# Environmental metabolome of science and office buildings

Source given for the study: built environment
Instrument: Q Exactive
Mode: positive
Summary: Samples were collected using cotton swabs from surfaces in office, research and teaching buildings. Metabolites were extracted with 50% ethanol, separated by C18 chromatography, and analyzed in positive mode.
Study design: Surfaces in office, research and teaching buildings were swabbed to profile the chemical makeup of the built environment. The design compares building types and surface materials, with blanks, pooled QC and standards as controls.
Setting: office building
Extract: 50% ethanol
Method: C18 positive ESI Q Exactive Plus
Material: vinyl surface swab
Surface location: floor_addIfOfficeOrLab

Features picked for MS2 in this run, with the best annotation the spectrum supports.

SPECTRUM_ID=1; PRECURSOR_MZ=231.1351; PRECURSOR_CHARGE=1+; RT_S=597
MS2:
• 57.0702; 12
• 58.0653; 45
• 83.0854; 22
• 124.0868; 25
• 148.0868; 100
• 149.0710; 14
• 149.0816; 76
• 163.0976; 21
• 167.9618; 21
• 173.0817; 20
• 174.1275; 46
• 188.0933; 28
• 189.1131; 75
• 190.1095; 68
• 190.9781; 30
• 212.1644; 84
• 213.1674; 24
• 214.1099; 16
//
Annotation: Ion formula C11H15N6+; adduct and structure open. This ion alone may not settle the call. (p = 0.97).
Fragment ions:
- 190.1095: C9H12N5+ (C2H3N lost)
- 189.1131: C10H13N4+ (CH2N2 lost)
- 188.0933: C9H10N5+ (C2H5N lost)
- 173.0817: C9H9N4+ (C2H6N2 lost)
- 163.0976: C8H11N4+ (C3H4N2 lost)
- 149.0816: C7H9N4+ (C4H6N2 lost)
- 148.0868: C8H10N3+ (C3H5N3 lost)
- 124.0868: C6H10N3+
- 83.0854: C6H11+
- 58.0653: C3H8N+
- 57.0702: C4H9+

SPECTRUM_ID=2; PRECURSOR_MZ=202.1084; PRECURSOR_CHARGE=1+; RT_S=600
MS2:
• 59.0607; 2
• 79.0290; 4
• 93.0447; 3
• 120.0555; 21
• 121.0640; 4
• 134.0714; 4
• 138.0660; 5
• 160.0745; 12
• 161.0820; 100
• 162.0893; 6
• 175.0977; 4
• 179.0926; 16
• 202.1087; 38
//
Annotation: Ion formula C10H12N5+; adduct and structure open. (p = 0.99).
Fragment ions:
- 202.1087: C10H12N5+ (precursor)
- 161.0820: C8H9N4+ (C2H3N lost)
- 160.0745: C8H8N4+•
- 134.0714: C7H8N3+ (C3H4N2 lost)
- 120.0555: C6H6N3+ (C4H6N2 lost)

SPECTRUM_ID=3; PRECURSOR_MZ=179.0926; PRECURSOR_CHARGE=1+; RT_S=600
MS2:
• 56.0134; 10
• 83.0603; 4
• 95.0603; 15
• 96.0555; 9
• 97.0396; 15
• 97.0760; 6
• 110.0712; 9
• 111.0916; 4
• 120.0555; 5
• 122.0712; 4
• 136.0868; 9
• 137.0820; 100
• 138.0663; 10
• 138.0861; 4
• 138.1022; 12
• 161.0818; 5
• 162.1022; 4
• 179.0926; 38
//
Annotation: Ion formula C8H11N4O+; adduct and structure open. (p = 0.97).
Fragment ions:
- 179.0926: C8H11N4O+ (precursor)
- 161.0818: C8H9N4+ (H2O lost)
- 138.0663: C6H8N3O+ (C2H3N lost)
- 137.0820: C6H9N4+ (C2H2O lost)
- 136.0868: C7H10N3+ (HNCO lost)
- 120.0555: C6H6N3+ (C2H5NO lost)
- 111.0916: C6H11N2+ (C2N2O lost)
- 110.0712: C5H8N3+ (C3H3NO lost)
- 97.0760: C5H9N2+ (C3H2N2O lost)
- 97.0396: C4H5N2O+ (C4H6N2 lost)
- 96.0555: C4H6N3+ (C4H5NO lost)
- 95.0603: C5H7N2+ (C3H4N2O lost)
- 56.0134: C2H2NO+

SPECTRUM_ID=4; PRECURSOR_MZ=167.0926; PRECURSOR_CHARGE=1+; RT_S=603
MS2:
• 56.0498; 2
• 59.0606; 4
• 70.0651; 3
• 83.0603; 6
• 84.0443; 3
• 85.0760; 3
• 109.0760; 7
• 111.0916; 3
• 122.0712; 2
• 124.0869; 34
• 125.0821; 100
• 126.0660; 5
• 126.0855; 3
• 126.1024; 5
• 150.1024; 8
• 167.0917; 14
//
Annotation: Likely formula C7H10N4O ([M+H]+, ion C7H11N4O+). Class: Organonitrogen compounds. (p = 0.94).
Fragment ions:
- 167.0917: C7H11N4O+ (precursor)
- 126.0660: C5H8N3O+ (C2H3N lost)
- 125.0821: C5H9N4+ (C2H2O lost)
- 124.0869: C6H10N3+ (HNCO lost)
- 109.0760: C6H9N2+ (CH2N2O lost)
- 83.0603: C4H7N2+ (C3H4N2O lost)
- 59.0606: C2H7N2+
Candidates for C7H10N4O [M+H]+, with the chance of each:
- CC(=O)Nc1nc(C)nc(C)n1 (in silico), p=0.06
- CC(=O)Nc1nnc(C)c(C)n1 (in silico), p=0.05
- N-[6-(methylamino)pyrimidin-4-yl]acetamide, CNc1cc(NC(C)=O)ncn1, p=0.04
- other, p=0.85

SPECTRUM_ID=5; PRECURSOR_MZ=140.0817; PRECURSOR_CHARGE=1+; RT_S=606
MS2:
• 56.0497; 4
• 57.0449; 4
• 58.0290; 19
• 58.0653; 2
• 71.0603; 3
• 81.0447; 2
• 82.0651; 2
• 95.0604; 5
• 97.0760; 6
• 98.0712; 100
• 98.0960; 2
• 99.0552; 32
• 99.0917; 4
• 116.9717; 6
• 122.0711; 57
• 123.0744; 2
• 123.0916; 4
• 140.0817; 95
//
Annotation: Ion formula C6H10N3O+; adduct and structure open. (p = 0.99).
Fragment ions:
- 140.0817: C6H10N3O+ (precursor)
- 122.0711: C6H8N3+ (H2O lost)
- 99.0552: C4H7N2O+ (C2H3N lost)
- 98.0712: C4H8N3+ (C2H2O lost)
- 97.0760: C5H9N2+ (HNCO lost)
- 95.0604: C5H7N2+ (CH3NO lost)
- 58.0290: C2H4NO+ (C4H6N2 lost)
- 57.0449: C2H5N2+ (C4H5NO lost)

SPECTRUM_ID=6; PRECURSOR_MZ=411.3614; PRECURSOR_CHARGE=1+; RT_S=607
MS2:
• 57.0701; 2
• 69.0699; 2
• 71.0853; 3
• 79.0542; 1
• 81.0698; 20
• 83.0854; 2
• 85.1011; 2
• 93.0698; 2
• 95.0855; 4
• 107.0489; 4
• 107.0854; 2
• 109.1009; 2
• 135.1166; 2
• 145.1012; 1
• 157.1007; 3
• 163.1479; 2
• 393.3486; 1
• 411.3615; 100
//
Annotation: Ion formula C29H47O+; adduct and structure open. (p = 1.00).
Fragment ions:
- 411.3615: C29H47O+ (precursor)
- 163.1479: C12H19+
- 157.1007: C12H13+
- 145.1012: C11H13+
- 135.1166: C10H15+
- 109.1009: C8H13+
- 107.0854: C8H11+
- 107.0489: C7H7O+
- 95.0855: C7H11+
- 93.0698: C7H9+
- 85.1011: C6H13+
- 83.0854: C6H11+
- 81.0698: C6H9+
- 79.0542: C6H7+
- 71.0853: C5H11+
- 69.0699: C5H9+
- 57.0701: C4H9+

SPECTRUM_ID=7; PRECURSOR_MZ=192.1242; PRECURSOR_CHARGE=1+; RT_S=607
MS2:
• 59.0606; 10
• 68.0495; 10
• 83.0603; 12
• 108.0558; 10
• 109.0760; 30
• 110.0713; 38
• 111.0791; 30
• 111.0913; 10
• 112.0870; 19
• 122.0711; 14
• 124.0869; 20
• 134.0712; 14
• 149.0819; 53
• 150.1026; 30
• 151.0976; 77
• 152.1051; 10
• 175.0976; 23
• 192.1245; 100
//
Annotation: Ion formula C9H14N5+; adduct and structure open. (p = 0.98).
Fragment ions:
- 192.1245: C9H14N5+ (precursor)
- 175.0976: C9H11N4+ (NH3 lost)
- 152.1051: C7H12N4+•
- 151.0976: C7H11N4+ (C2H3N lost)
- 150.1026: C8H12N3+ (CH2N2 lost)
- 149.0819: C7H9N4+ (C2H5N lost)
- 134.0712: C7H8N3+ (C2H6N2 lost)
- 124.0869: C6H10N3+ (C3H4N2 lost)
- 122.0711: C6H8N3+ (C3H6N2 lost)
- 112.0870: C5H10N3+ (C4H4N2 lost)
- 111.0913: C6H11N2+ (C3H3N3 lost)
- 110.0713: C5H8N3+ (C4H6N2 lost)
- 109.0760: C6H9N2+ (C3H5N3 lost)
- 108.0558: C5H6N3+ (C4H8N2 lost)
- 83.0603: C4H7N2+
- 68.0495: C4H6N+
- 59.0606: C2H7N2+

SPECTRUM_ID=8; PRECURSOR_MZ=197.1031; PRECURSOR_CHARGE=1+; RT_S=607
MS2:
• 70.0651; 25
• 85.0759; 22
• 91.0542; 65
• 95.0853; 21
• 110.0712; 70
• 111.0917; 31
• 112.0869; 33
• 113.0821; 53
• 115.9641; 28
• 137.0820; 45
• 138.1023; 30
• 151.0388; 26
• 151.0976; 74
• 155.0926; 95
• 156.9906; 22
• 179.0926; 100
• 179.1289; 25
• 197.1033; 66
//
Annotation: Ion formula C8H13N4O2+; adduct and structure open. (p = 0.97).
Fragment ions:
- 197.1033: C8H13N4O2+ (precursor)
- 179.0926: C8H11N4O+ (H2O lost)
- 155.0926: C6H11N4O+ (C2H2O lost)
- 151.0976: C7H11N4+ (CH2O2 lost)
- 138.1023: C7H12N3+ (CHNO2 lost)
- 137.0820: C6H9N4+ (C2H4O2 lost)
- 113.0821: C4H9N4+ (C4H4O2 lost)
- 112.0869: C5H10N3+ (C3H3NO2 lost)
- 111.0917: C6H11N2+ (C2H2N2O2 lost)
- 110.0712: C5H8N3+ (C3H5NO2 lost)
- 85.0759: C4H9N2+
- 70.0651: C4H8N+

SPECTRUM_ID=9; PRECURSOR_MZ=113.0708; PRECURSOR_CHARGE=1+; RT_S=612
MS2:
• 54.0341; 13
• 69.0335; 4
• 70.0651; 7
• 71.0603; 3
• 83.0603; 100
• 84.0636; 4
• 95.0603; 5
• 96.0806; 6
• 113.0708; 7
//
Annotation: Ion formula C5H9N2O+; adduct and structure open. (p = 1.00).
Fragment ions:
- 113.0708: C5H9N2O+ (precursor)
- 95.0603: C5H7N2+ (H2O lost)
- 83.0603: C4H7N2+ (CH2O lost)
- 70.0651: C4H8N+ (HNCO lost)
- 54.0341: C3H4N+ (C2H5NO lost)

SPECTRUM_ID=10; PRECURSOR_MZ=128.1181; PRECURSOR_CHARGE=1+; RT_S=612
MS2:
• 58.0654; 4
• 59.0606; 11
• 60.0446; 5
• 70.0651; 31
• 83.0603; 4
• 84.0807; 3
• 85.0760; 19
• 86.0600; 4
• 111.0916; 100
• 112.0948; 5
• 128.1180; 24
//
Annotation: Ion formula C6H14N3+; adduct and structure open. (p = 1.00).
Fragment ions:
- 128.1180: C6H14N3+ (precursor)
- 111.0916: C6H11N2+ (NH3 lost)
- 85.0760: C4H9N2+ (C2H5N lost)
- 83.0603: C4H7N2+ (C2H7N lost)
- 70.0651: C4H8N+ (C2H6N2 lost)
- 59.0606: C2H7N2+ (C4H7N lost)
- 58.0654: C3H8N+ (C3H6N2 lost)
Candidates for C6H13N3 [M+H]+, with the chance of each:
- 2-(2-methyl-4,5-dihydroimidazol-1-yl)ethanamine, CC1=NCCN1CCN, p=0.10
- other, p=0.90

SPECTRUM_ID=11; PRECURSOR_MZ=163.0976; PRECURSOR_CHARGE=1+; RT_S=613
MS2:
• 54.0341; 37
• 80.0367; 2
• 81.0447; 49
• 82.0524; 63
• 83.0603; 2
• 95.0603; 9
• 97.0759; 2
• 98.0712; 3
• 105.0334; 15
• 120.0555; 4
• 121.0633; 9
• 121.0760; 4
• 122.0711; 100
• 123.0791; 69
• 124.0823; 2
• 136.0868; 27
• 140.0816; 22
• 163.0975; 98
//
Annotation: Ion formula C8H11N4+; adduct and structure open. (p = 1.00).
Fragment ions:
- 163.0975: C8H11N4+ (precursor)
- 136.0868: C7H10N3+ (HCN lost)
- 123.0791: C6H9N3+•
- 122.0711: C6H8N3+ (C2H3N lost)
- 95.0603: C5H7N2+ (C3H4N2 lost)
- 81.0447: C4H5N2+ (C4H6N2 lost)
- 54.0341: C3H4N+

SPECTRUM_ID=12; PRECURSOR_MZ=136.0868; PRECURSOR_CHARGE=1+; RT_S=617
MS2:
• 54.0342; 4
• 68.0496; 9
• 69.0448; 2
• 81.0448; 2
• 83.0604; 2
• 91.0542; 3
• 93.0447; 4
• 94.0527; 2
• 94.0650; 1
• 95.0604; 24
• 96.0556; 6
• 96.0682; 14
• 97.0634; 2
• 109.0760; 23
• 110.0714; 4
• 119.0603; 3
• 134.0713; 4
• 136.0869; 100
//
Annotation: Ion formula C7H10N3+; adduct and structure open. (p = 1.00).
Fragment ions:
- 136.0869: C7H10N3+ (precursor)
- 119.0603: C7H7N2+ (NH3 lost)
- 110.0714: C5H8N3+ (C2H2 lost)
- 109.0760: C6H9N2+ (HCN lost)
- 96.0556: C4H6N3+ (C3H4 lost)
- 95.0604: C5H7N2+ (C2H3N lost)
- 94.0650: C6H8N+ (CH2N2 lost)
- 94.0527: C5H6N2+•
- 93.0447: C5H5N2+ (C2H5N lost)
- 83.0604: C4H7N2+ (C3H3N lost)
- 81.0448: C4H5N2+ (C3H5N lost)
- 69.0448: C3H5N2+ (C4H5N lost)
- 68.0496: C4H6N+ (C3H4N2 lost)
- 54.0342: C3H4N+ (C4H6N2 lost)
